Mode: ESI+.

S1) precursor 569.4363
  105.0700[9%] "C8H9+"
  107.0862[12%] "C8H11+"
  109.1018[100%] "C8H13+"
  119.0863[30%] "C9H11+"
  121.1015[15%] "C9H13+"
  127.1127[14%] "C8H15O+"
  133.1015[20%] "C10H13+"
  135.1174[9%] "C10H15+"
  143.0860[13%] "C11H11+"
  145.1017[35%] "C11H13+"
  147.1173[21%] "C11H15+"
  157.1018[23%] "C12H13+"
  159.0812[11%] "C11H11O+"
  159.1174[16%] "C12H15+"
  161.1335[10%] "C12H17+"
  169.1002[11%]
  171.1186[17%]
  173.1328[11%] "C13H17+"
  175.1493[12%]
  177.1638[15%] "C13H21+"
  183.1179[11%] "C14H15+"
  185.1339[9%]
  197.1333[22%] "C15H17+"
  203.1809[10%]
  209.1319[13%] "C16H17+"
  211.1484[12%] "C16H19+"
  221.1532[24%] "C14H21O2+"
  223.1490[15%] "C17H19+"
What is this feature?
C40H57O2+; most likely C40H56O2 as [M+H]+. No structure assigned. Likely class: Prenol lipids. Retention time: 10.8 min.
Candidates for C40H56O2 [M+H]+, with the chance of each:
0.30 Zeaxanthin, CC(C=CC=C(C)C=CC1=C(C)CC(O)CC1(C)C)=CC=CC=C(C)C=CC=C(C)C=CC1=C(C)CC(O)CC1(C)C
0.05 CC(C=CC=C(C)C=CC1=C(C)CCCC1(C)C)=CC=CC=C(C)C=CC=C(C)C1=CC2C(C)(C)CC(O)CC2(C)O1
0.04 Cryptocapsin, CC(C=CC=C(C)C=CC(=O)C1(C)CC(O)CC1(C)C)=CC=CC=C(C)C=CC=C(C)C=CC1=C(C)CCCC1(C)C
0.61 other

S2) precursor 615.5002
  95.0864[11%] "C7H11+"
  107.0861[6%] "C8H11+"
  109.1016[10%] "C8H13+"
  119.0862[6%] "C9H11+"
  121.1020[10%] "C9H13+"
  123.1162[8%] "C9H15+"
  133.1014[8%] "C10H13+"
  135.1168[10%] "C10H15+"
  145.1009[5%] "C11H13+"
  147.1172[9%] "C11H15+"
  149.1324[9%] "C11H17+"
  161.1319[7%] "C12H17+"
  163.1485[6%] "C12H19+"
  173.1335[6%] "C13H17+"
  175.1486[6%] "C13H19+"
  259.2050[6%] "C18H27O+"
  261.2218[20%] "C18H29O+"
  263.2376[7%] "C18H31O+"
  335.2584[30%] "C21H35O3+"
  336.2613[6%]
  337.2743[35%] "C21H37O3+"
  338.2787[9%]
  339.2886[6%] "C21H39O3+"
  523.4534[8%] "C36H59O2+"
  541.4611[8%] "C36H61O3+"
  597.4899[23%] "C39H65O4+"
  598.4954[10%]
  615.5002[100%] "C39H67O5+ (precursor)"
Annotation?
The ion is C39H67O5+. Likely class: Glycerolipids. Retention time: 10.5 min.

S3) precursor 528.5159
  105.0695[30%] "C8H9+"
  122.0969[27%] "C8H12N+"
  123.1002[5%]
  424.4575[4%]
  528.5153[100%] "C36H66NO+ (precursor)"
Which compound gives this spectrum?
C36H66NO+; most likely C36H65NO as [M+H]+. No structure assigned. Likely class: Fatty Acyls. Retention time: 10.5 min.
Candidates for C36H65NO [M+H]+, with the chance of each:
0.45 N-(2-phenylethyl)octacosanamide, CCCCCCCCCCCCCCCCCCCCCCCCCCCC(=O)NCCc1ccccc1
0.55 other

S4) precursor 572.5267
  95.0856[3%]
  107.0865[2%]
  109.1015[4%]
  119.0874[3%]
  121.1013[5%] "C9H13+"
  135.1178[3%]
  252.2692[12%] "C17H34N+"
  253.2723[3%]
  254.2442[3%]
  254.2805[3%]
  264.2704[38%]
  265.2554[20%]
  266.2564[5%]
  270.2802[7%] "C17H36NO+"
  272.2609[7%]
  282.2804[100%] "C18H36NO+"
  283.2838[18%]
  300.2906[41%] "C18H38NO2+"
  301.2927[8%]
  314.2686[3%]
  318.3008[4%] "C18H40NO3+"
  518.4976[3%]
  536.5066[18%] "C34H66NO3+"
  537.5087[8%]
  554.5165[56%] "C34H68NO4+"
  555.5195[23%]
  556.5211[3%]
  572.5261[5%] "C34H70NO5+ (precursor)"
What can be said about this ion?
C34H70NO5+; most likely C34H69NO5 as [M+H]+. No structure assigned. Retention time: 10.7 min.

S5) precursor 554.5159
  95.0859[12%] "C7H11+"
  107.0858[8%] "C8H11+"
  109.1013[6%] "C8H13+"
  119.0869[10%]
  121.1027[6%]
  123.1198[6%]
  133.1020[9%] "C10H13+"
  135.1181[6%]
  137.1322[6%] "C10H17+"
  147.1156[8%]
  157.1017[7%] "C12H13+"
  171.1202[6%]
  173.1331[6%] "C13H17+"
  177.1663[6%]
  245.2273[8%] "C18H29+"
  250.2542[12%] "C17H32N+"
  256.2635[17%] "C16H34NO+"
  262.2542[100%] "C18H32N+"
  263.2536[16%]
  280.2650[70%] "C18H34NO+"
  281.2659[13%]
  298.2747[59%] "C18H36NO2+"
  299.2792[16%]
  316.2873[25%]
  518.4967[16%]
  536.5052[93%] "C34H66NO3+"
  537.5078[30%]
  554.5134[9%] "C34H68NO4+ (precursor)"
What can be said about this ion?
The ion is C34H68NO4+. Possibly an in-source product of S4. Retention time: 10.7 min.

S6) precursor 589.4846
  95.0868[12%]
  109.0999[25%]
  119.0852[13%] "C9H11+"
  121.1010[19%] "C9H13+"
  123.1170[16%] "C9H15+"
  135.1172[22%] "C10H15+"
  137.1318[11%] "C10H17+"
  145.1001[11%]
  149.1332[17%] "C11H17+"
  159.1179[15%] "C12H15+"
  173.1327[13%] "C13H17+"
  177.1622[14%]
  187.1476[12%] "C14H19+"
  243.2092[12%]
  261.2213[86%] "C18H29O+"
  311.2587[100%] "C19H35O3+"
  312.2630[23%]
  313.2694[20%]
  321.2435[11%] "C20H33O3+"
  335.2599[88%] "C21H35O3+"
  336.2649[27%]
  337.2735[12%] "C21H37O3+"
  558.0170[31%]
  571.4756[65%]
  572.4765[18%]
  573.4864[13%]
  586.0474[15%]
  589.4847[54%] "C37H65O5+ (precursor)"
Annotation?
C37H65O5+; most likely C37H64O5 as [M+H]+. No structure assigned. Likely class: Glycerolipids. Retention time: 10.5 min.

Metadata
Source given for the study: food metagenome
MS platform: maXis
Material: Thyme
Setting: solid material, frozen
Food category: food_source_plant
Extract: ethanol-water (19:1)
Method: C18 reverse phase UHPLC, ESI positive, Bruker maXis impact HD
Project: GFOP - Food - Beverage - Data set 1
